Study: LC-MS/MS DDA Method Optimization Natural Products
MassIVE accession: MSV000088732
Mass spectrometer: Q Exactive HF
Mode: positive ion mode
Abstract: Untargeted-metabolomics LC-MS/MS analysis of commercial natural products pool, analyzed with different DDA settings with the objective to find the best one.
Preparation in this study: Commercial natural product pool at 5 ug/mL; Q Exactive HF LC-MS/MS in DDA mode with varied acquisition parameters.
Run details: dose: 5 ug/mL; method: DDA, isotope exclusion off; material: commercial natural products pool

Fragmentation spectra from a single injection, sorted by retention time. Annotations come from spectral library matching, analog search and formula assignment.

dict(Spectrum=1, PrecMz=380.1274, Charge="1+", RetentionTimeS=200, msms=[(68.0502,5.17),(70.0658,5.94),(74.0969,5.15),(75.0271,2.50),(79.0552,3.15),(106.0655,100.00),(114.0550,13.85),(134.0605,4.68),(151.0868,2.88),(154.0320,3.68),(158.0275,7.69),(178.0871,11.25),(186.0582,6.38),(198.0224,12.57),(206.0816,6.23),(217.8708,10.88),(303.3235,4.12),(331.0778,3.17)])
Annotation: C17H22N3O5S+; most likely C17H21N3O5S as [M+H]+. No structure assigned. Class: Carboxylic acids and derivatives. Estimated probability 0.94.
Candidates for C17H21N3O5S [M+H]+, with the chance of each: 7% COC(=O)C(NC(=O)C(N)c1ccccc1)C1NC(C(=O)O)=C(C)CS1 (in silico) | 6% COC1(NC(=O)C(N)c2ccccc2)C(=O)N2C(C(=O)O)C(C)(C)SC21 | 87% other
Peak formulas, by exact mass: m/z 68.0502 C4H6N+ | m/z 70.0658 C4H8N+ | m/z 74.0969 C4H12N+ | m/z 106.0655 C7H8N+ | m/z 114.0550 C5H8NO2+ | m/z 134.0605 C8H8NO+ | m/z 158.0275 C6H8NO2S+ | m/z 178.0871 C10H12NO2+ | m/z 186.0582 C8H12NO2S+ | m/z 198.0224 C8H8NO3S+ | m/z 206.0816 C11H12NO3+

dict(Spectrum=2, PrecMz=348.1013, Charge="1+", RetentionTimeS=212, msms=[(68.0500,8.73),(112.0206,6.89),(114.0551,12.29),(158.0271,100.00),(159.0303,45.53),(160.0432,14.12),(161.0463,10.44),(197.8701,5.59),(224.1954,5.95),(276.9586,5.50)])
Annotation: C16H18N3O4S+; most likely C16H17N3O4S as [M+H]+. No structure assigned. Class: Lactams. Estimated probability 0.99.
Candidates for C16H17N3O4S [M+H]+, with the chance of each: 12% CC1CSC(C2NC(=O)C(c3ccccc3)NC2=O)N=C1C(=O)O | 88% other
Peak formulas, by exact mass: m/z 68.0500 C4H6N+ | m/z 114.0551 C5H8NO2+ | m/z 158.0271 C6H8NO2S+ | m/z 160.0432 C6H10NO2S+

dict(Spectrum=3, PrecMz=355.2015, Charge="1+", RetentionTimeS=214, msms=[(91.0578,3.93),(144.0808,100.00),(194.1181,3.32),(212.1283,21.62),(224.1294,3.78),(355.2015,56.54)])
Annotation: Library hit: Yohimbine; C21H26N2O3; [M+H]+; COC(=O)C1C(O)CCC2CN3CCc4c([nH]c5ccccc45)C3CC21. Class: Yohimbine alkaloids.
Peak formulas, by exact mass: m/z 144.0808 C10H10N+ | m/z 194.1181 C11H16NO2+ | m/z 212.1283 C11H18NO3+ | m/z 224.1294 C12H18NO3+ | m/z 355.2015 precursor

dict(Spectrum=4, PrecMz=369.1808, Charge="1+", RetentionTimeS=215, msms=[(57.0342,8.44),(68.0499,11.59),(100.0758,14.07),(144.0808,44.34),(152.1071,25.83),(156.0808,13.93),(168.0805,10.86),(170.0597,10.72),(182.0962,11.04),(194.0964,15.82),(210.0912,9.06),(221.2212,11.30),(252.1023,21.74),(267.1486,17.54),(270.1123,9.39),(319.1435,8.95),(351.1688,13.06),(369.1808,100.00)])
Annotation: C21H25N2O4+; most likely C21H24N2O4 as [M+H]+. No structure assigned. Estimated probability 0.94.
Peak formulas, by exact mass: m/z 57.0342 C3H5O+ | m/z 68.0499 C4H6N+ | m/z 100.0758 C5H10NO+ | m/z 144.0808 C10H10N+ | m/z 152.1071 C9H14NO+ | m/z 156.0808 C11H10N+ | m/z 168.0805 C12H10N+ | m/z 170.0597 C11H8NO+ | m/z 182.0962 C13H12N+ | m/z 194.0964 C14H12N+ | m/z 210.0912 C14H12NO+ | m/z 252.1023 C16H14NO2+ | m/z 267.1486 C17H19N2O+ | m/z 270.1123 C16H16NO3+ | m/z 369.1808 precursor

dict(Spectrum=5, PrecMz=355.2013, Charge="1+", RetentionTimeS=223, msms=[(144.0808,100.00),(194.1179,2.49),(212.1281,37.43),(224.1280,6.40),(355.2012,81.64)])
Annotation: [M+H]+ of Yohimbine (C21H26N2O3); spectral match. COC(=O)C1C(O)CCC2CN3CCc4c([nH]c5ccccc45)C3CC21 A positional isomer or stereoisomer could give the same spectrum. Compound class: Alkaloids and derivatives / Yohimbine alkaloids.
Peak formulas, by exact mass: m/z 144.0808 C10H10N+ | m/z 194.1179 C11H16NO2+ | m/z 212.1281 C11H18NO3+ | m/z 224.1280 C12H18NO3+ | m/z 355.2012 precursor

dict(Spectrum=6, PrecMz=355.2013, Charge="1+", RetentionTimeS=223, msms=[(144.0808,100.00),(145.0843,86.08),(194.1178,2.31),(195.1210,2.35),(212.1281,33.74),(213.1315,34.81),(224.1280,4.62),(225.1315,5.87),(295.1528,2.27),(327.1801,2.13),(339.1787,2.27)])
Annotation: [M+H]+ of Yohimbine (C21H26N2O3); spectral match. COC(=O)C1C(O)CCC2CN3CCc4c([nH]c5ccccc45)C3CC21 Alternative with the same formula: Vincamine (CCC12CCCN3CCc4c(n(c5ccccc45)C(O)(C(=O)OC)C1)C32). (Alkaloids and derivatives > Yohimbine alkaloids).
Peak formulas, by exact mass: m/z 144.0808 C10H10N+ | m/z 194.1178 C11H16NO2+ | m/z 212.1281 C11H18NO3+ | m/z 224.1280 C12H18NO3+

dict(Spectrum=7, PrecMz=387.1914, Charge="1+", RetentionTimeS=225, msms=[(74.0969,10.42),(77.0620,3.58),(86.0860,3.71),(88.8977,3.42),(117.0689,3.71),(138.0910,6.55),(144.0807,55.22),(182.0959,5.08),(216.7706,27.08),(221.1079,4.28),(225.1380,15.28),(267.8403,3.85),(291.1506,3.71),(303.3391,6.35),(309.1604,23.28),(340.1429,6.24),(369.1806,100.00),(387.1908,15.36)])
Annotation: C21H27N2O5+; most likely C21H26N2O5 as [M+H]+. No structure assigned. Estimated probability 0.95.
Peak formulas, by exact mass: m/z 74.0969 C4H12N+ | m/z 138.0910 C8H12NO+ | m/z 144.0807 C10H10N+ | m/z 182.0959 C13H12N+ | m/z 221.1079 C15H13N2+ | m/z 225.1380 C15H17N2+ | m/z 309.1604 C19H21N2O2+ | m/z 369.1806 C21H25N2O4+ | m/z 387.1908 precursor

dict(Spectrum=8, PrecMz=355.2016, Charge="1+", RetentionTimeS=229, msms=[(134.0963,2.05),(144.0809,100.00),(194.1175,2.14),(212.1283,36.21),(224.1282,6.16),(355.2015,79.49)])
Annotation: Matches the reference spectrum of Yohimbine. Formula C21H26N2O3, ion [M+H]+, structure COC(=O)C1C(O)CCC2CN3CCc4c([nH]c5ccccc45)C3CC21. Belongs to Alkaloids and derivatives > Yohimbine alkaloids.
Peak formulas, by exact mass: m/z 134.0963 C9H12N+ | m/z 144.0809 C10H10N+ | m/z 194.1175 C11H16NO2+ | m/z 212.1283 C11H18NO3+ | m/z 224.1282 C12H18NO3+ | m/z 355.2015 precursor

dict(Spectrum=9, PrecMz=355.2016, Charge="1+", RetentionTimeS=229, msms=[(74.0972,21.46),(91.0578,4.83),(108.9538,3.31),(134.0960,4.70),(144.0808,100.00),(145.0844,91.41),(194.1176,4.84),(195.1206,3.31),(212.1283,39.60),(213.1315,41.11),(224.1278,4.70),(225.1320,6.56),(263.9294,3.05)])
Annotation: Composition C21H27N2O3+; not identified further. Class: Yohimbine alkaloids. Estimated probability 1.00.
Peak formulas, by exact mass: m/z 74.0972 C4H12N+ | m/z 134.0960 C9H12N+ | m/z 144.0808 C10H10N+ | m/z 194.1176 C11H16NO2+ | m/z 212.1283 C11H18NO3+ | m/z 224.1278 C12H18NO3+

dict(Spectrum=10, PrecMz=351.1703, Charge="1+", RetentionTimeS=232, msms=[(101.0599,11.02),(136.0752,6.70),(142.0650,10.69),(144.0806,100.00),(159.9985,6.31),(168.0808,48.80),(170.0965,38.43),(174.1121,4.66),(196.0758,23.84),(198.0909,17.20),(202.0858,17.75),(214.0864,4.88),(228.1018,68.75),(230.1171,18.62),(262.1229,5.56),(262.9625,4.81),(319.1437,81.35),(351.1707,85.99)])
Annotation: C21H23N2O3+; most likely C21H22N2O3 as [M+H]+. No structure assigned. Estimated probability 0.81.
Candidates for C21H22N2O3 [M+H]+, with the chance of each: 16% CCC12C=CC(=O)N3CCC4(C(=C(C(=O)OC)C1)Nc1ccccc14)C32 | 5% COC(=O)C1=C2Nc3ccccc3C23CCN2CC(=O)C=C(C)C(C1)C23 | 79% other
Peak formulas, by exact mass: m/z 101.0599 C5H9O2+ | m/z 136.0752 C8H10NO+ | m/z 142.0650 C10H8N+ | m/z 144.0806 C10H10N+ | m/z 168.0808 C12H10N+ | m/z 170.0965 C12H12N+ | m/z 174.1121 C8H16NO3+ | m/z 196.0758 C13H10NO+ | m/z 198.0909 C13H12NO+ | m/z 202.0858 C12H12NO2+ | m/z 214.0864 C13H12NO2+ | m/z 228.1018 C14H14NO2+ | m/z 230.1171 C14H16NO2+ | m/z 262.1229 C18H16NO+ | m/z 319.1437 C20H19N2O2+ | m/z 351.1707 precursor

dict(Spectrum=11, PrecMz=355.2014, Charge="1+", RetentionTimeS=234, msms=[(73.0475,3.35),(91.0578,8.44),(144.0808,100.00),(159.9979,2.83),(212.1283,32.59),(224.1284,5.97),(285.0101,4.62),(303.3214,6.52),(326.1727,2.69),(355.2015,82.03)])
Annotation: Composition C21H27N2O3+; not identified further. Class: Corynanthean-type alkaloids. Estimated probability 1.00.
Peak formulas, by exact mass: m/z 144.0808 C10H10N+ | m/z 212.1283 C11H18NO3+ | m/z 224.1284 C12H18NO3+ | m/z 355.2015 precursor

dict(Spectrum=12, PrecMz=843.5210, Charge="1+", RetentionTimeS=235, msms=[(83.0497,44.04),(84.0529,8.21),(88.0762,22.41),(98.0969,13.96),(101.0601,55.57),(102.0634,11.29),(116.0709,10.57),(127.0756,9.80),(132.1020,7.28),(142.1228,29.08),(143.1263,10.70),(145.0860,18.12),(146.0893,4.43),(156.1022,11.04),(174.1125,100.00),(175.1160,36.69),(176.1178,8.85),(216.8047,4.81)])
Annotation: C43H74N2O14, seen as [M+H]+. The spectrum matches Spiramycin, COC1C(O)CC(=O)OC(C)CC=CC=CC(OC2CCC(N(C)C)C(C)O2)C(C)CC(CC=O)C1OC1OC(C)C(OC2CC(C)(O)C(O)C(C)O2)C(N(C)C)C1O (MSI level 2). (Organic oxygen compounds / Organooxygen compounds).
Peak formulas, by exact mass: m/z 83.0497 C5H7O+ | m/z 88.0762 C4H10NO+ | m/z 98.0969 C6H12N+ | m/z 101.0601 C5H9O2+ | m/z 116.0709 C5H10NO2+ | m/z 127.0756 C7H11O2+ | m/z 132.1020 C6H14NO2+ | m/z 142.1228 C8H16NO+ from *C1CCC(N(C)C)C(C)O1 | m/z 145.0860 C7H13O3+ from *C1CC(C)(O)C(O)C(C)O1 | m/z 156.1022 C8H14NO2+ | m/z 174.1125 C8H16NO3+
